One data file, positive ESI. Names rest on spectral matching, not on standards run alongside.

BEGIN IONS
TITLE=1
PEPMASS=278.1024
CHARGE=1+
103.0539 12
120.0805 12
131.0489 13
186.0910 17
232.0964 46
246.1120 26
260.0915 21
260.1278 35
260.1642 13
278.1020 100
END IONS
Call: Ion formula C14H16NO5+; adduct and structure open. Retention time: 175 s.
Peak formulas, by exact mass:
103.0539 C8H7+
120.0805 C8H10N+
131.0489 C9H7O+
186.0910 C12H12NO+ loss of C2H4O4
232.0964 C13H14NO3+ loss of CH2O2
260.0915 C14H14NO4+ loss of H2O
278.1020 C14H16NO5+ precursor
Chance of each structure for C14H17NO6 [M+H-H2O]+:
2-[[(1R)-1-carboxy-2-phenylethyl]amino]pentanedioic acid, O=C(O)CCC(NC(Cc1ccccc1)C(=O)O)C(=O)O: 15%
O=C(O)CCCC(NC(C(=O)O)c1ccccc1)C(=O)O: 4%
other: 81%

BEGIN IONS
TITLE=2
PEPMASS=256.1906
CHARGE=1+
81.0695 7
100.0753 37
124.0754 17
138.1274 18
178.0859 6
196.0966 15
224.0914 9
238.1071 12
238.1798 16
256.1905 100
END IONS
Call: Ion formula C14H26NO3+; adduct and structure open. Retention time: 224 s.
Peak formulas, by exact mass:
81.0695 C6H9+
100.0753 C5H10NO+
124.0754 C7H10NO+
138.1274 C9H16N+
238.1798 C14H24NO2+ loss of H2O
256.1905 C14H26NO3+ precursor

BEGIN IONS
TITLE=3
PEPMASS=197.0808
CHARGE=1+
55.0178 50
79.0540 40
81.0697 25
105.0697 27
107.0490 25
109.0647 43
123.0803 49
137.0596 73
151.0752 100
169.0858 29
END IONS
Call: Ion formula C10H13O4+; adduct and structure open. Retention time: 263 s.
Peak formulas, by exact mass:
55.0178 C3H3O+
79.0540 C6H7+
81.0697 C6H9+
105.0697 C8H9+ loss of C2H4O4
107.0490 C7H7O+ loss of C3H6O3
109.0647 C7H9O+ loss of C3H4O3
123.0803 C8H11O+ loss of C2H2O3
137.0596 C8H9O2+ loss of C2H4O2
151.0752 C9H11O2+ loss of CH2O2
169.0858 C9H13O3+ loss of CO

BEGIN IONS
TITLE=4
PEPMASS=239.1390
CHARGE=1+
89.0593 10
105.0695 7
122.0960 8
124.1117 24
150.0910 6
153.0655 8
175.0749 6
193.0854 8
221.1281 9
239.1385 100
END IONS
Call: Ion C12H19N2O3+, likely [M+H]+ of C12H18N2O3; structure open. Retention time: 166 s.
Peak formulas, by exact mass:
105.0695 C8H9+
122.0960 C8H12N+
124.1117 C8H14N+
150.0910 C9H12NO+ loss of C3H7NO2
153.0655 C7H9N2O2+ loss of C5H10O
175.0749 C11H11O2+ loss of CH8N2O
193.0854 C11H13O3+ loss of CH6N2
221.1281 C12H17N2O2+ loss of H2O
239.1385 C12H19N2O3+ precursor

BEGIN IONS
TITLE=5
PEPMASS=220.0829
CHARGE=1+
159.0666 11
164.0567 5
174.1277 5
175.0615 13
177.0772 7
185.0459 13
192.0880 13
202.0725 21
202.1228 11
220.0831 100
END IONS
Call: Level 3: C9H9N5O2 | [M+H]+ | CCC(=O)c1cnc2[nH]c(N)nc(=O)c2n1 or isomer. Retention time: 184 s.
Peak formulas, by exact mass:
159.0666 C8H7N4+ loss of CH3NO2
164.0567 C6H6N5O+ loss of C3H4O
175.0615 C8H7N4O+ loss of CH3NO
177.0772 C8H9N4O+ loss of HNCO
185.0459 C9H5N4O+ loss of H2O + NH3
192.0880 C8H10N5O+ loss of CO
202.0725 C9H8N5O+ loss of H2O
220.0831 C9H10N5O2+ precursor

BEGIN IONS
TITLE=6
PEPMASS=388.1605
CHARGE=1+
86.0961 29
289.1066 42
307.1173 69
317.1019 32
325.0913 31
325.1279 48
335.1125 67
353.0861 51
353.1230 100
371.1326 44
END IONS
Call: Ion formula C17H26NO9+; adduct and structure open. Retention time: 204 s.
Peak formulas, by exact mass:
289.1066 C16H17O5+ loss of CH9NO4
307.1173 C16H19O6+ loss of CH7NO3
317.1019 C17H17O6+ loss of H9NO3
325.0913 C15H17O8+ loss of C2H9NO
325.1279 C16H21O7+ loss of CH5NO2
335.1125 C17H19O7+ loss of 2 H2O + NH3
353.1230 C17H21O8+ loss of H2O + NH3
371.1326 C17H23O9+ loss of NH3

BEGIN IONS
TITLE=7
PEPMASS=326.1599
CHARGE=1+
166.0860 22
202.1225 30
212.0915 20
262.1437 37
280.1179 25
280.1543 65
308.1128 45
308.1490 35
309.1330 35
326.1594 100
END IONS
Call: Ion formula C16H24NO6+; adduct and structure open. Retention time: 216 s.
Peak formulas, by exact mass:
166.0860 C9H12NO2+
202.1225 C13H16NO+
212.0915 C10H14NO4+
262.1437 C15H20NO3+ loss of CH2O2 + H2O
280.1179 C14H18NO5+ loss of C2H6O
280.1543 C15H22NO4+ loss of CH2O2
308.1490 C16H22NO5+ loss of H2O
309.1330 C16H21O6+ loss of NH3
326.1594 C16H24NO6+ precursor

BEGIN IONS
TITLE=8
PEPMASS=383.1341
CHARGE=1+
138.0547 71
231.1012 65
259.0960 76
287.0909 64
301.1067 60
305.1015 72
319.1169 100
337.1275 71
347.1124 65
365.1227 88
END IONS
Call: Ion C18H23O9+, likely [M+H]+ of C18H22O9; structure open. Retention time: 253 s.
Peak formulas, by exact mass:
231.1012 C14H15O3+
259.0960 C15H15O4+
287.0909 C16H15O5+ loss of C2H8O4
301.1067 C17H17O5+ loss of CH6O4
305.1015 C16H17O6+ loss of C2H6O3
319.1169 C17H19O6+ loss of CH2O2 + H2O
337.1275 C17H21O7+ loss of CH2O2
347.1124 C18H19O7+ loss of 2 H2O
365.1227 C18H21O8+ loss of H2O

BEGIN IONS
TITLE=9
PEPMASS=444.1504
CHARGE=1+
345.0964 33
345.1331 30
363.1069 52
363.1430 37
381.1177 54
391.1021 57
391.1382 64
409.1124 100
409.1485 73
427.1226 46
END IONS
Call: Ion C19H26NO11+, likely [M+NH4]+ of C19H22O11; structure open. Retention time: 205 s.
Peak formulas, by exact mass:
345.0964 C18H17O7+ loss of CH9NO4
363.1069 C18H19O8+ loss of CH7NO3
381.1177 C18H21O9+ loss of CH5NO2
391.1021 C19H19O9+ loss of 2 H2O + NH3
409.1124 C19H21O10+ loss of H2O + NH3
427.1226 C19H23O11+ loss of NH3

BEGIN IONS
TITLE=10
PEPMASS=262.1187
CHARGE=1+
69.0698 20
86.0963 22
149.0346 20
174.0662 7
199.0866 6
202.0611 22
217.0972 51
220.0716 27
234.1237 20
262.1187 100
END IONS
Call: Level 2: Imazapyr | C13H15N3O3 | [M+H]+ | c1ccc(C(=O)O)c(C2=NC(C)(C(C)C)C(=O)N2)n1. Retention time: 229 s.
Peak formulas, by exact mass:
69.0698 C5H9+
86.0963 C5H12N+
149.0346 C7H5N2O2+
174.0662 C9H8N3O+ loss of C4H8O2
199.0866 C12H11N2O+ loss of CH5NO2
202.0611 C10H8N3O2+ loss of C3H8O
217.0972 C12H13N2O2+ loss of CH3NO
220.0716 C10H10N3O3+ loss of C3H6
234.1237 C12H16N3O2+ loss of CO
262.1187 C13H16N3O3+ precursor

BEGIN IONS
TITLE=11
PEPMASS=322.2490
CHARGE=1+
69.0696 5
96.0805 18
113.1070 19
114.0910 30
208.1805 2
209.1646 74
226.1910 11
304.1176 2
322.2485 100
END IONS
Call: Best ion formula, uncertain: C18H32N3O2+. Retention time: 200 s.
Peak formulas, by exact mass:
69.0696 C5H9+
96.0805 C6H10N+
113.1070 C6H13N2+
114.0910 C6H12NO+
209.1646 C12H21N2O+
226.1910 C12H24N3O+ loss of C6H8O
322.2485 C18H32N3O2+ precursor

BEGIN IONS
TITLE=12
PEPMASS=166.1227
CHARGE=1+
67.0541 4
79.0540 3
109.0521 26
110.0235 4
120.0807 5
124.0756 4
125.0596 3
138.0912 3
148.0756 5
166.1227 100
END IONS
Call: Ion formula C10H16NO+; adduct and structure open. Retention time: 221 s.
Peak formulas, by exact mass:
67.0541 C5H7+ loss of C5H9NO
79.0540 C6H7+ loss of C4H9NO
109.0521 C6H7NO+•
120.0807 C8H10N+ loss of C2H6O
124.0756 C7H10NO+ loss of C3H6
138.0912 C8H12NO+ loss of C2H4
166.1227 C10H16NO+ precursor

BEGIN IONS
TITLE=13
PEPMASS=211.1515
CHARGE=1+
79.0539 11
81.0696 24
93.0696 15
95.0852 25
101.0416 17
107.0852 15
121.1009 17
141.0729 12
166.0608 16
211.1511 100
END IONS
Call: Ion formula C13H23S+; adduct and structure open. Retention time: 179 s.
Peak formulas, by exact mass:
79.0539 C6H7+
81.0696 C6H9+
93.0696 C7H9+
95.0852 C7H11+
101.0416 C5H9S+
107.0852 C8H11+
121.1009 C9H13+ loss of C4H10S
141.0729 C8H13S+ loss of C5H10
211.1511 C13H23S+ precursor

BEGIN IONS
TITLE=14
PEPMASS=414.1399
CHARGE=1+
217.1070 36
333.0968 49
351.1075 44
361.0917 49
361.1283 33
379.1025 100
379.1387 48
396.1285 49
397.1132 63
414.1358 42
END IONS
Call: Ion formula C18H24NO10+; adduct and structure open. Retention time: 167 s.
Peak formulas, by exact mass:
217.1070 C10H17O5+
333.0968 C17H17O7+ loss of CH7NO3
351.1075 C17H19O8+ loss of CH5NO2
361.0917 C18H17O8+ loss of 2 H2O + NH3
379.1025 C18H19O9+ loss of H2O + NH3
396.1285 C18H22NO9+ loss of H2O
397.1132 C18H21O10+ loss of NH3
414.1358 C18H24NO10+ precursor

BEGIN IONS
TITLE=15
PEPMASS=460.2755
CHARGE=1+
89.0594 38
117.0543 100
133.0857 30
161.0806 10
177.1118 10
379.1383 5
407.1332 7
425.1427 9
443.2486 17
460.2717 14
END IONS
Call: Ion C19H42NO11+, likely [M+NH4]+ of C19H38O11; structure open. Retention time: 253 s.
Peak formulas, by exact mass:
89.0594 C4H9O2+
117.0543 C5H9O3+
133.0857 C6H13O3+
161.0806 C7H13O4+
177.1118 C8H17O4+
443.2486 C19H39O11+ loss of NH3
460.2717 C19H42NO11+ precursor
Chance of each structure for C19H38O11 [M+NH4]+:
COC(=O)COCCOCCOCCOCCOCCOCCOCCOCCO: 23%
O=C(O)CCOCCOCCOCCOCCOCCOCCOCCOCCO: 7%
other: 70%

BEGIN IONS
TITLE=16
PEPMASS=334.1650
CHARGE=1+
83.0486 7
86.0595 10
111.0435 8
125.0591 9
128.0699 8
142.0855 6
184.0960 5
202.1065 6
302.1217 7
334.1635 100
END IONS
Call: Ion C18H24NO5+, likely [M+H]+ of C18H23NO5; structure open. Retention time: 160 s.
Peak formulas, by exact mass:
83.0486 C5H7O+
86.0595 C4H8NO+
111.0435 C6H7O2+
125.0591 C7H9O2+
128.0699 C6H10NO2+
142.0855 C7H12NO2+
184.0960 C9H14NO3+
202.1065 C9H16NO4+
334.1635 C18H24NO5+ precursor

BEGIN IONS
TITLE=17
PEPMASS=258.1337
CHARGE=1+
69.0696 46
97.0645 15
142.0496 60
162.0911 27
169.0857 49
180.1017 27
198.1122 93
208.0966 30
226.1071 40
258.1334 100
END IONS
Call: Ion formula C12H20NO5+; adduct and structure open. This ion alone may not settle the call. Retention time: 213 s.
Peak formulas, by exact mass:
69.0696 C5H9+
97.0645 C6H9O+
142.0496 C6H8NO3+
162.0911 C10H12NO+ loss of C2H8O4
169.0857 C9H13O3+ loss of C3H7NO2
180.1017 C10H14NO2+ loss of C2H6O3
198.1122 C10H16NO3+ loss of C2H4O2
208.0966 C11H14NO3+ loss of CH6O2
226.1071 C11H16NO4+ loss of CH4O
258.1334 C12H20NO5+ precursor

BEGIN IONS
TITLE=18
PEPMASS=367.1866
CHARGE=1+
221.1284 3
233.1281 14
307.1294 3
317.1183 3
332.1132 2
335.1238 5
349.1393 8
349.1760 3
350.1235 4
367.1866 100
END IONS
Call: Ion formula C18H27N2O6+; adduct and structure open. This ion alone may not settle the call. Retention time: 196 s.
Peak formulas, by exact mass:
221.1284 C12H17N2O2+
233.1281 C13H17N2O2+
349.1760 C18H25N2O5+ loss of H2O
367.1866 C18H27N2O6+ precursor

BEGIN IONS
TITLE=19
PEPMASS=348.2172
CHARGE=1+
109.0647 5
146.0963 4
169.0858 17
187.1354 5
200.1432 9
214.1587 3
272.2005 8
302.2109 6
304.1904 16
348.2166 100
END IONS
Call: Ion C20H30NO4+, likely [M+H]+ of C20H29NO4; structure open. Retention time: 248 s.
Peak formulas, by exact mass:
109.0647 C7H9O+
146.0963 C10H12N+
169.0858 C9H13O3+
187.1354 C13H17N+•
200.1432 C14H18N+
214.1587 C15H20N+
272.2005 C18H26NO+ loss of C2H4O3
302.2109 C19H28NO2+ loss of CH2O2
304.1904 C18H26NO3+ loss of C2H4O
348.2166 C20H30NO4+ precursor

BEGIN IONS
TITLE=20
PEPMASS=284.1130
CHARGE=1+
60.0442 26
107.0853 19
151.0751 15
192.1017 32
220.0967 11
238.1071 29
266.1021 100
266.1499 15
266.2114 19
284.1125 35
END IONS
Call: Ion C13H18NO6+, likely [M+H]+ of C13H17NO6; structure open. Retention time: 180 s.
Peak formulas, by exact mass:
60.0442 C2H6NO+
107.0853 C8H11+
151.0751 C9H11O2+
192.1017 C11H14NO2+ loss of C2H4O4
220.0967 C12H14NO3+ loss of CH2O2 + H2O
238.1071 C12H16NO4+ loss of CH2O2
266.1021 C13H16NO5+ loss of H2O
284.1125 C13H18NO6+ precursor

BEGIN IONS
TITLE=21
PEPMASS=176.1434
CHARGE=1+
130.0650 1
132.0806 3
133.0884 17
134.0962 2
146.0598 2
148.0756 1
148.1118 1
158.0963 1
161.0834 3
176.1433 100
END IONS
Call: Ion formula C12H18N+; adduct and structure open. Retention time: 202 s.
Peak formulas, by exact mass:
132.0806 C9H10N+ loss of C3H8
134.0962 C9H12N+ loss of C3H6
148.1118 C10H14N+ loss of C2H4
176.1433 C12H18N+ precursor

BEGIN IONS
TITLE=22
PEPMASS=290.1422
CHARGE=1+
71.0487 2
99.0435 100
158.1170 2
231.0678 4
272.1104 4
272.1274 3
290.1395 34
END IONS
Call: Ion formula C13H24NO4S+; adduct and structure open. Retention time: 187 s.
Peak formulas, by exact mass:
99.0435 C5H7O2+
231.0678 C10H15O4S+ loss of C3H9N
290.1395 C13H24NO4S+ precursor

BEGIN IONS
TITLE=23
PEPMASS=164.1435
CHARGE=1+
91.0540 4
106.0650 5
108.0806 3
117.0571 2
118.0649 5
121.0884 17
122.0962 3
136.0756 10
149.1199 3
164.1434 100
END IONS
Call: Ion C11H18N+, likely [M+H]+ of C11H17N; structure open. Retention time: 234 s.
Peak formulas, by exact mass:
91.0540 C7H7+ loss of C4H11N
106.0650 C7H8N+ loss of C4H10
108.0806 C7H10N+ loss of C4H8
121.0884 C8H11N+•
122.0962 C8H12N+ loss of C3H6
149.1199 C10H15N+•
164.1434 C11H18N+ precursor
Chance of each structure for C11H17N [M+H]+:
2-butyl-5-ethylpyridine, CCCCc1ccc(CC)cn1: 44%
CCCCc1cncc(CC)c1 (in silico): 4%
other: 52%

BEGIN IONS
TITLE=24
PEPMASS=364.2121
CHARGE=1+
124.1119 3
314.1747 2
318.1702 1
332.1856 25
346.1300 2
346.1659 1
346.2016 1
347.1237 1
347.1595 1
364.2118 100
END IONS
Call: Ion C20H30NO5+, likely [M+H]+ of C20H29NO5; structure open. Retention time: 188 s.
Peak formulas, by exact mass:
124.1119 C8H14N+
314.1747 C19H24NO3+ loss of CH6O2
332.1856 C19H26NO4+ loss of CH4O
346.2016 C20H28NO4+ loss of H2O
364.2118 C20H30NO5+ precursor

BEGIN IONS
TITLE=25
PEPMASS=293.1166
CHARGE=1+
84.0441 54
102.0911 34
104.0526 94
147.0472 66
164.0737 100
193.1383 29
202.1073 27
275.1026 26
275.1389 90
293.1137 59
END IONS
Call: Ion C11H21N2O5S+, likely [M+H]+ of C11H20N2O5S; structure open. Retention time: 160 s.
Peak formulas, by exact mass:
84.0441 C4H6NO+
102.0911 C5H12NO+
104.0526 C4H10NS+
147.0472 C6H11O2S+
164.0737 C6H14NO2S+
202.1073 C9H16NO4+ loss of C2H5NOS
293.1137 C11H21N2O5S+ precursor
Chance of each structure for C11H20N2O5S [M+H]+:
COC(=O)C(CCSC)NC(=O)CCC(N)C(=O)O (in silico): 16%
other: 84%

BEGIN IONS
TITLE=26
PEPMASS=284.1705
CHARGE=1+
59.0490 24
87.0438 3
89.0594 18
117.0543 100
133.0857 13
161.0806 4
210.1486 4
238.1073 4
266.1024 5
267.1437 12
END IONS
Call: Ion C11H26NO7+, likely [M+NH4]+ of C11H22O7; structure open. Class: Carboxylic acids and derivatives. Retention time: 191 s.
Peak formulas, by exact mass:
59.0490 C3H7O+
89.0594 C4H9O2+
117.0543 C5H9O3+
133.0857 C6H13O3+
267.1437 C11H23O7+ loss of NH3
Chance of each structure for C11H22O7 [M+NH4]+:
COC(=O)COCCOCCOCCOCCO: 19%
other: 81%

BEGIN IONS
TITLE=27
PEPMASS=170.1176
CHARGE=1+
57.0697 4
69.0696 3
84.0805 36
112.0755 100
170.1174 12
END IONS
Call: Ion formula C9H16NO2+; adduct and structure open. Retention time: 213 s.
Peak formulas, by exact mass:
84.0805 C5H10N+ loss of C4H6O2
112.0755 C6H10NO+ loss of C3H6O
170.1174 C9H16NO2+ precursor

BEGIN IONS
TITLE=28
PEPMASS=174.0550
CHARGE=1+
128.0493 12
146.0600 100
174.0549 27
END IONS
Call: Ion C10H8NO2+, likely [M+H]+ of C10H7NO2; structure open. Retention time: 172 s.
Peak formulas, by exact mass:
128.0493 C9H6N+ loss of CH2O2
146.0600 C9H8NO+ loss of CO
174.0549 C10H8NO2+ precursor
Chance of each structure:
2-quinolinecarboxylic acid, O=C(O)c1ccc2ccccc2n1 as [M+H]+: 30%
(2-oxo-2,3-dihydro-1H-indol-3-yl)acetic acid, O=C(O)CC1C(O)=Nc2ccccc21 as [M+H-H2O]+: 4%
other: 66%

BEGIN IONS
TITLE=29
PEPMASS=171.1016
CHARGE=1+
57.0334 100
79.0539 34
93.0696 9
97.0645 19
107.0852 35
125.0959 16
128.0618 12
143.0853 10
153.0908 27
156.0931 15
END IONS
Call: Ion formula C9H15O3+; adduct and structure open. Retention time: 256 s.
Peak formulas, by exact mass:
57.0334 C3H5O+
79.0539 C6H7+ loss of C3H8O3
93.0696 C7H9+ loss of C2H6O3
97.0645 C6H9O+ loss of C3H6O2
107.0852 C8H11+ loss of CH2O2 + H2O
125.0959 C8H13O+ loss of CH2O2
153.0908 C9H13O2+ loss of H2O

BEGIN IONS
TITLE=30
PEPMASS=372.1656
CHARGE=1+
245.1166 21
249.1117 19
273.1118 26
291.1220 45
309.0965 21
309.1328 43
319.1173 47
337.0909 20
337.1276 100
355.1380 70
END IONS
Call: Ion C17H26NO8+, likely [M+NH4]+ of C17H22O8; structure open. Retention time: 253 s.
Peak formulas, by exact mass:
245.1166 C15H17O3+
249.1117 C14H17O4+
273.1118 C16H17O4+ loss of CH9NO4
291.1220 C16H19O5+ loss of CH7NO3
309.0965 C15H17O7+ loss of C2H9NO
309.1328 C16H21O6+ loss of CH5NO2
319.1173 C17H19O6+ loss of 2 H2O + NH3
337.1276 C17H21O7+ loss of H2O + NH3
355.1380 C17H23O8+ loss of NH3

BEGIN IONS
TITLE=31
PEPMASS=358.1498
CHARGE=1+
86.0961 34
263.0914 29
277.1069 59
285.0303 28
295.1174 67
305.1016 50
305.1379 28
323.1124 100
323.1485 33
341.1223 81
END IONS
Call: Ion formula C16H24NO8+; adduct and structure open. Retention time: 246 s.
Peak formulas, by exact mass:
263.0914 C14H15O5+ loss of C2H9NO3
277.1069 C15H17O5+ loss of CH7NO3
295.1174 C15H19O6+ loss of CH5NO2
305.1016 C16H17O6+ loss of 2 H2O + NH3
323.1124 C16H19O7+ loss of H2O + NH3
341.1223 C16H21O8+ loss of NH3

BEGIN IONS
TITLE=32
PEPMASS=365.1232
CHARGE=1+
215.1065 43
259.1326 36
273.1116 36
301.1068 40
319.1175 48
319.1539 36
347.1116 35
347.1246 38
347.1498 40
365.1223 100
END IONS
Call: Ion formula C18H21O8+; adduct and structure open. Possibly formed in the source. Retention time: 248 s.
Peak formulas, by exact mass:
215.1065 C14H15O2+
259.1326 C16H19O3+
273.1116 C16H17O4+ loss of C2H4O4
301.1068 C17H17O5+ loss of CH2O2 + H2O
319.1175 C17H19O6+ loss of CH2O2
347.1116 C18H19O7+ loss of H2O
365.1223 C18H21O8+ precursor

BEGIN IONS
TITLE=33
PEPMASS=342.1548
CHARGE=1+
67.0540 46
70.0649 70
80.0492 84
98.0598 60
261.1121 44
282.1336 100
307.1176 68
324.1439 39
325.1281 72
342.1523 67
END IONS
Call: Ion formula C16H24NO7+; adduct and structure open. Retention time: 224 s.
Peak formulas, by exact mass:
67.0540 C5H7+
70.0649 C4H8N+
80.0492 C5H6N+
98.0598 C5H8NO+
261.1121 C15H17O4+ loss of CH7NO3
282.1336 C14H20NO5+ loss of C2H4O2
307.1176 C16H19O6+ loss of H2O + NH3
324.1439 C16H22NO6+ loss of H2O
325.1281 C16H21O7+ loss of NH3
342.1523 C16H24NO7+ precursor

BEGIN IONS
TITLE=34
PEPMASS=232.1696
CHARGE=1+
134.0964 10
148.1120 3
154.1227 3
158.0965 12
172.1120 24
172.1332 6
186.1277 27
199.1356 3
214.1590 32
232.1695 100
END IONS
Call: Ion C15H22NO+, likely [M+H]+ of C15H21NO; structure open. Retention time: 177 s.
Peak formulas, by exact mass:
134.0964 C9H12N+ loss of C6H10O
148.1120 C10H14N+ loss of C5H8O
154.1227 C9H16NO+ loss of C6H6
158.0965 C11H12N+ loss of C4H10O
172.1120 C12H14N+ loss of C3H8O
186.1277 C13H16N+ loss of C2H6O
214.1590 C15H20N+ loss of H2O
232.1695 C15H22NO+ precursor

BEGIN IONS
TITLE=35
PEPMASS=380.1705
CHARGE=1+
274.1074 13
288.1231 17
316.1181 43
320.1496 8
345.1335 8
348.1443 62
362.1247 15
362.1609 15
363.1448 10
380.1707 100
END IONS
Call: Ion formula C19H26NO7+; adduct and structure open. Retention time: 241 s.
Peak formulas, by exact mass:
274.1074 C15H16NO4+
288.1231 C16H18NO4+ loss of C3H8O3
316.1181 C17H18NO5+ loss of C2H8O2
320.1496 C17H22NO5+ loss of C2H4O2
345.1335 C19H21O6+ loss of H2O + NH3
348.1443 C18H22NO6+ loss of CH4O
380.1707 C19H26NO7+ precursor

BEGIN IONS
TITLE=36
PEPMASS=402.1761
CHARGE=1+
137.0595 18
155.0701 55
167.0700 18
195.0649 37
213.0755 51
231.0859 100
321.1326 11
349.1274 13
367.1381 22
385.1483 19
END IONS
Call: Ion formula C18H28NO9+; adduct and structure open. Retention time: 254 s.
Peak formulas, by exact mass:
137.0595 C8H9O2+
155.0701 C8H11O3+
167.0700 C9H11O3+
195.0649 C10H11O4+
213.0755 C10H13O5+
231.0859 C10H15O6+
321.1326 C17H21O6+ loss of CH7NO3
349.1274 C18H21O7+ loss of 2 H2O + NH3
367.1381 C18H23O8+ loss of H2O + NH3
385.1483 C18H25O9+ loss of NH3

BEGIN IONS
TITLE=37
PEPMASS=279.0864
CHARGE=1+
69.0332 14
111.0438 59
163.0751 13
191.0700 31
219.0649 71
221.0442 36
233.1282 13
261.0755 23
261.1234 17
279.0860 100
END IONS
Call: Ion formula C14H15O6+; adduct and structure open. Retention time: 189 s.
Peak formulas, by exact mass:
69.0332 C4H5O+
111.0438 C6H7O2+
163.0751 C10H11O2+
191.0700 C11H11O3+ loss of C3H4O3
219.0649 C12H11O4+ loss of C2H4O2
221.0442 C11H9O5+ loss of C3H6O
261.0755 C14H13O5+ loss of H2O
279.0860 C14H15O6+ precursor

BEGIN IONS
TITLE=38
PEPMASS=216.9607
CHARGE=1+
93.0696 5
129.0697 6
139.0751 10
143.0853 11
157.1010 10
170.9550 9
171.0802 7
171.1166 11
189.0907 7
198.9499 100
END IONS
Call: Ion C6H6BrN2O2+, likely [M+H]+ of C6H5BrN2O2; structure open. Retention time: 264 s.
Peak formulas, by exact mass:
170.9550 C5H4BrN2+ loss of CH2O2
198.9499 C6H4BrN2O+ loss of H2O
Chance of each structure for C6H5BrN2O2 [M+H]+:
2-amino-5-bromopyridine-3-carboxylic acid, Nc1ncc(Br)cc1C(=O)O: 34%
other: 66%

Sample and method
Instrument: Orbitrap Fusion Lumos
Preparation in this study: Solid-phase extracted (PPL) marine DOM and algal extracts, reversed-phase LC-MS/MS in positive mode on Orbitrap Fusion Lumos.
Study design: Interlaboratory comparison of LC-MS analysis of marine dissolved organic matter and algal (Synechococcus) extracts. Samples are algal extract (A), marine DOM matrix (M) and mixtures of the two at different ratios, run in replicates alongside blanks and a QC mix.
Run details: method: positive mode, MS2, Orbitrap Fusion Lumos; material: algal extract mixed with marine dissolved organic matter
Dataset: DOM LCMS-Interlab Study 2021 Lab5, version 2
